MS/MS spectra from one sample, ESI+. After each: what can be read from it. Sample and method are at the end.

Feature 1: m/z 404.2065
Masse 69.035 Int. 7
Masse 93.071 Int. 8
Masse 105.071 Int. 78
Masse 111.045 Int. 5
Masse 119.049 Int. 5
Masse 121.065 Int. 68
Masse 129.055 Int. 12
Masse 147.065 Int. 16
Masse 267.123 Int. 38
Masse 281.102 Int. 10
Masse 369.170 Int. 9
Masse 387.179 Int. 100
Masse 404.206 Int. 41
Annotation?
Ion C22H30NO6+, likely [M+NH4]+ of C22H26O6; structure open. Confidence 0.99. Observed at 0.5 min.
Chance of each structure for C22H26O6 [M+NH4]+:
- Cc1ccc(C2OC3COC(c4ccc(C)cc4)OC3C(C(O)CO)O2)cc1 0.47
- Cc1cccc(C2OC3COC(c4cccc(C)c4)OC3C(C(O)CO)O2)c1 0.06
- Cc1ccccc1C1OC2COC(c3ccccc3C)OC2C(C(O)CO)O1 0.05
- Cc1ccc(C2OCC(C3OC(c4ccc(C)cc4)OC3C(O)CO)O2)cc1 0.04
- other 0.38

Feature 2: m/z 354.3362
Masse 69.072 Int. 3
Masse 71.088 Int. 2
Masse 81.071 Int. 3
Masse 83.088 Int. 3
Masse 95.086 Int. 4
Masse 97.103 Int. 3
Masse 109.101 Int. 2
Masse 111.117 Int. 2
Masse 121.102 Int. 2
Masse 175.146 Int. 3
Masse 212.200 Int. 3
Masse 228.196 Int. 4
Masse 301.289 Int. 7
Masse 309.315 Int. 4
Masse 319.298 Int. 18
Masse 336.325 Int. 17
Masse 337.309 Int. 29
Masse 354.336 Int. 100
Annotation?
Composition C22H44NO2+; not identified further. Confidence 1.00. Observed at 2.5 min.

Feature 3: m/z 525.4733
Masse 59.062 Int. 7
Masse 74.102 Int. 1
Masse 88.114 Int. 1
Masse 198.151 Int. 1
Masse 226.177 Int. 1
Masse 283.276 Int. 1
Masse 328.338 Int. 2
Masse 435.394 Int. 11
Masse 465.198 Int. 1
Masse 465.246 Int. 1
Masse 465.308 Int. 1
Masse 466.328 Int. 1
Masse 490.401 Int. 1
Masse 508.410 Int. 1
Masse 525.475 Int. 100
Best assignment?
No confident match or formula. Observed at 2.8 min.

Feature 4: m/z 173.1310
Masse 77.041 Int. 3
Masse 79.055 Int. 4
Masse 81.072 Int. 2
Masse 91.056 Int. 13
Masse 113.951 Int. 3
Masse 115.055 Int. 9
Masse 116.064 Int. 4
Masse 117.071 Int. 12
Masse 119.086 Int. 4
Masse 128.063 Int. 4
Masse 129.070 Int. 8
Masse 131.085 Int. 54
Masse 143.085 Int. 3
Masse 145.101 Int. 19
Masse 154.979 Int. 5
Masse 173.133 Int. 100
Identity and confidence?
Composition C13H17+; not identified further. Confidence 0.91. Observed at 3.0 min.

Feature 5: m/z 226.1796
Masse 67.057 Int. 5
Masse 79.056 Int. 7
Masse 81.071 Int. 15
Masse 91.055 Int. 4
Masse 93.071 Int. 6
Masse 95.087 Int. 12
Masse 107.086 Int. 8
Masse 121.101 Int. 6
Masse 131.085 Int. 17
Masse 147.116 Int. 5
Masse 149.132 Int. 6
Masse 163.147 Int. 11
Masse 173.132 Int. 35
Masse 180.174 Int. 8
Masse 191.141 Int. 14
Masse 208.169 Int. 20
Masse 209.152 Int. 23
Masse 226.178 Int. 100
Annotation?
Composition C13H24NO2+; not identified further. Confidence 1.00. Observed at 3.2 min.

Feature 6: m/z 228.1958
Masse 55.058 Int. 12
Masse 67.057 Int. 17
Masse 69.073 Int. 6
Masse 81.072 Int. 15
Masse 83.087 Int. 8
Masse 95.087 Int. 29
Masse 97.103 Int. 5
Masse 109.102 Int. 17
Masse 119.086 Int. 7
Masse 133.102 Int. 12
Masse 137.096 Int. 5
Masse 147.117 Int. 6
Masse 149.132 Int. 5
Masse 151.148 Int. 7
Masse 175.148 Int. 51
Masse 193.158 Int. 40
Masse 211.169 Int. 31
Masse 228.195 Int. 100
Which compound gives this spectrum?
Composition C13H26NO2+; not identified further. Likely class: Fatty Acyls. Confidence 1.00. Observed at 3.2 min.

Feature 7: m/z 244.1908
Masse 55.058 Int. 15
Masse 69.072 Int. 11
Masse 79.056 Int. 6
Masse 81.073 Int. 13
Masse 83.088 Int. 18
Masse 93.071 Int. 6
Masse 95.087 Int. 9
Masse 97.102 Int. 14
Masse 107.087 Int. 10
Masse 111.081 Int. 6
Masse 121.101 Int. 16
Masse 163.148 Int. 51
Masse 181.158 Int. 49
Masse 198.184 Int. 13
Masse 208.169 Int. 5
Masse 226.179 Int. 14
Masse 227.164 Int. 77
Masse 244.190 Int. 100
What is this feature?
Composition C13H26NO3+; not identified further. Likely class: Fatty Acyls. Confidence 1.00. Observed at 3.2 min.
Chance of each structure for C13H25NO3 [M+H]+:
- 13-amino-13-oxotridecanoic acid, NC(=O)CCCCCCCCCCCC(=O)O (in silico) 0.11
- other 0.89

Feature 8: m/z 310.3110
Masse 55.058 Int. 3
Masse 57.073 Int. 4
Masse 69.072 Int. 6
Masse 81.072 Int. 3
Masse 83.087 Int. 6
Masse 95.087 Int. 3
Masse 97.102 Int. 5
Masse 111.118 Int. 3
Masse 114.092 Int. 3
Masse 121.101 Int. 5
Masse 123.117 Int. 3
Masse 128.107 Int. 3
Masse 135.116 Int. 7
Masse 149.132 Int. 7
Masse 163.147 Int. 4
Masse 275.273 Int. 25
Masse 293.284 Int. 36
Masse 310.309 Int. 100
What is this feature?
Composition C20H40NO+; not identified further. Likely class: Fatty Acyls. Confidence 0.98. Observed at 3.5 min.

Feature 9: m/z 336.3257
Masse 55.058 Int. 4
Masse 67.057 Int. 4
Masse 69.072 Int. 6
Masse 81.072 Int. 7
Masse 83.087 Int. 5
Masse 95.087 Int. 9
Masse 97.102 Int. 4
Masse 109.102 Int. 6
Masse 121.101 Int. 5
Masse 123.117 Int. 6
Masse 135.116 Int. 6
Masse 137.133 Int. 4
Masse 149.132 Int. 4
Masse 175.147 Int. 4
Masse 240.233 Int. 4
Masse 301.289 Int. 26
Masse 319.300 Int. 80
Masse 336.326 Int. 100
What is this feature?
Composition C22H42NO+; not identified further. Confidence 0.99. Observed at 3.7 min.

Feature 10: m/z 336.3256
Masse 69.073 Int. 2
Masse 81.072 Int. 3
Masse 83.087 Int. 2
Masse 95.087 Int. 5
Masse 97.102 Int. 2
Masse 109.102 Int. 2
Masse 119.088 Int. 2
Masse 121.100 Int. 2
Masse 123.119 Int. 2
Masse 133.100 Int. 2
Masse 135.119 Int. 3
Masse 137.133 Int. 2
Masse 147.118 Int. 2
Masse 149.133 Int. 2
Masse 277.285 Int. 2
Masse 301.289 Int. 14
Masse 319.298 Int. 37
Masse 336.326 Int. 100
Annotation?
Composition C22H42NO+; not identified further. Confidence 0.99. Observed at 4.2 min.

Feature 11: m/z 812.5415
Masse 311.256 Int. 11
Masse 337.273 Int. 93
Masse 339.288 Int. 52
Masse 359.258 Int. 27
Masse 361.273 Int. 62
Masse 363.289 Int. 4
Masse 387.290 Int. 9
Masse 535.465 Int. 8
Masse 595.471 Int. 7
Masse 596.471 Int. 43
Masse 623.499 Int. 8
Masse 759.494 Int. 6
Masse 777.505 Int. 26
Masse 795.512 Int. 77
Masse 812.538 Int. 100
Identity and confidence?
Ion C44H79NO10P+, likely [M+NH4]+ of C44H75O10P; structure open. Likely class: Glycerophospholipids. Confidence 0.91. Observed at 4.8 min.

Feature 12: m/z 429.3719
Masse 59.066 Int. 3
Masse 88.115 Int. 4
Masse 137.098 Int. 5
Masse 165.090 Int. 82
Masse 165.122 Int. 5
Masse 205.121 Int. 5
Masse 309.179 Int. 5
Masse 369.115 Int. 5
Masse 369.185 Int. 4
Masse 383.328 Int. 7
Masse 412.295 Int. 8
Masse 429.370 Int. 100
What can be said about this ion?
Composition C29H49O2+; not identified further. Confidence 0.97. Observed at 4.9 min.

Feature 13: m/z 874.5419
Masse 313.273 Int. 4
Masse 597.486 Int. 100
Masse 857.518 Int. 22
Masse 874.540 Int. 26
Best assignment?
Ion C45H81NO13P+, likely [M+NH4]+ of C45H77O13P; structure open. Likely class: Glycerophospholipids. Confidence 0.97. Observed at 4.9 min.

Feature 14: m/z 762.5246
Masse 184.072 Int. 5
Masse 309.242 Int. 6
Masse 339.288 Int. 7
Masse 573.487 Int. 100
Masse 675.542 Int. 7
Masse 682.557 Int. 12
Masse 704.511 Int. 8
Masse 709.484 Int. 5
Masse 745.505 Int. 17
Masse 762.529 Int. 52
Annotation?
phosphatidylglycerol (or its isomer BMP); PG 34:3; C40H73O10P; [M+NH4]+. Observed at 5.0 min.

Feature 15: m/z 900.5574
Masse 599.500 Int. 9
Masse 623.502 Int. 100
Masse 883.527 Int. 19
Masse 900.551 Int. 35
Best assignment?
Lipid: PI 38:6 (C47H79O13P, [M+NH4]+). Observed at 5.3 min.

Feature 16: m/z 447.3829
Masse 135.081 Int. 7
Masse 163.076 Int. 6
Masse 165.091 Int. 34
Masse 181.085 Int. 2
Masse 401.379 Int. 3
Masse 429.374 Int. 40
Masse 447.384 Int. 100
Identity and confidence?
Ion C29H51O3+, likely [M+H]+ of C29H50O3; structure open. Likely class: Prenol lipids. Confidence 0.86. Observed at 5.7 min.
Chance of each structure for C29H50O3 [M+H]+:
- Tocopherylquinone, CC1=C(C)C(=O)C(CCC(C)(O)CCCC(C)CCCC(C)CCCC(C)C)=C(C)C1=O 0.50
- CC1=C(C)C(=O)C2(CCC(C)CCCC(C)CCCC(C)CCCC(C)C)OC2(C)C1=O 0.06
- CC1=C(C)C2=C(CCC(C)(CCCC(C)CCCC(C)CCCC(C)C)O2)C(C)(O)C1=O 0.06
- Cc1c(O)c(C)c2c(c1CO)OC(C)(CCCC(C)CCCC(C)CCCC(C)C)CC2 0.05
- CC1=C(C)C(C)(O)C(=O)C2=C1OC(C)(CCCC(C)CCCC(C)CCCC(C)C)CC2 0.04
- other 0.29

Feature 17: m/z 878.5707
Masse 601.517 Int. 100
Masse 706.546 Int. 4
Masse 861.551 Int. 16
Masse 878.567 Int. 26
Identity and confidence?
[M+NH4]+ of PI 36:3, C45H81O13P (rule-based lipid annotation). Observed at 5.8 min.

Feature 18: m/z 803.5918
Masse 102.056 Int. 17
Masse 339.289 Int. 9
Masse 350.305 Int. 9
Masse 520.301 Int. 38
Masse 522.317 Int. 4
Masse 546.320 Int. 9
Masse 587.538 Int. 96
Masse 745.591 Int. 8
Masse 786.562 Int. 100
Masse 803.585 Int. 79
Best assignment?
No annotation. Observed at 6.4 min.

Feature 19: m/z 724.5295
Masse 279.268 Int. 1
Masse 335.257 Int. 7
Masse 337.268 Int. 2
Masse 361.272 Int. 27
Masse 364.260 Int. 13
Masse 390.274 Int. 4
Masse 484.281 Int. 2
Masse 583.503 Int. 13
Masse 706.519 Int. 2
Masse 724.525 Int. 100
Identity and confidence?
Composition C41H75NO7P+; not identified further. Likely class: Glycerophospholipids. Confidence 1.00. Observed at 6.5 min.

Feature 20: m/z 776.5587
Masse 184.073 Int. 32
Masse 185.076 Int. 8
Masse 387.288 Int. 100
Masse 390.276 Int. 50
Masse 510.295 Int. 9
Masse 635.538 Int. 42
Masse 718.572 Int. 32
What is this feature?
Composition C45H79NO7P+; not identified further. Likely class: Glycerophospholipids. Confidence 0.99. Observed at 6.8 min.

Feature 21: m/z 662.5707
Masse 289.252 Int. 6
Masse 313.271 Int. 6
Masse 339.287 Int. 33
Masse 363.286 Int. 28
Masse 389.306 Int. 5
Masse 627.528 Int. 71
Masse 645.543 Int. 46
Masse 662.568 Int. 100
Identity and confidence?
Level 3: DG 18:1_20:3 | C41H72O5 | [M+NH4]+. Observed at 7.8 min.

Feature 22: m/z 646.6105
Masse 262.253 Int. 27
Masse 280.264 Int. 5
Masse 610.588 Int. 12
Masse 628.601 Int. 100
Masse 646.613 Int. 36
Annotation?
Ion C42H80NO3+, likely [M+H]+ of C42H79NO3; structure open. Likely class: Sphingolipids. Confidence 0.99. Observed at 8.2 min.

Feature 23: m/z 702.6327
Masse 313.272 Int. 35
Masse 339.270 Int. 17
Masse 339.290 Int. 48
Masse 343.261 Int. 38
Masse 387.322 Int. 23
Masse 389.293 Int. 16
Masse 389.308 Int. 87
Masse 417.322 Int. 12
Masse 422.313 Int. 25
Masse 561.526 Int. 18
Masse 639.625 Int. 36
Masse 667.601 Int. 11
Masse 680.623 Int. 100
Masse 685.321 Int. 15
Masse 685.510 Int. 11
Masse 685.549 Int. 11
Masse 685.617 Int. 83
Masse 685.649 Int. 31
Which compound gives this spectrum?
Unassigned. Observed at 9.2 min.

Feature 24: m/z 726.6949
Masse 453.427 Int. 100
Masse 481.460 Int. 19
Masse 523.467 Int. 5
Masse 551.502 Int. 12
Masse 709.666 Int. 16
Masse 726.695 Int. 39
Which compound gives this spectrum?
Best ion formula, uncertain: C45H92NO5+. Observed at 10.1 min.

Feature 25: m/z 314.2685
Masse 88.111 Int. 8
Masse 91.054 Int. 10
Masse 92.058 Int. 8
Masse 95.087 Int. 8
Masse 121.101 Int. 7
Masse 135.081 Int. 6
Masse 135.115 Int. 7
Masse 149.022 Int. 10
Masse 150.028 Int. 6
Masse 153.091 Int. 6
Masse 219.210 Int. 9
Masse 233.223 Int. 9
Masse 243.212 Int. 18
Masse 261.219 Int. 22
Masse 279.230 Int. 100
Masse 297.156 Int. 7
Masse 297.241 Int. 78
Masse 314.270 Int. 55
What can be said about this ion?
Ion C18H36NO3+, likely [M+NH4]+ of C18H32O3; structure open. Confidence 0.83. Observed at 18.2 min.

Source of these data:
Source: Homo sapiens
Genotype: scrambled shRNA control
Material: cultured cells
Strain: GSC 8-11
Dataset: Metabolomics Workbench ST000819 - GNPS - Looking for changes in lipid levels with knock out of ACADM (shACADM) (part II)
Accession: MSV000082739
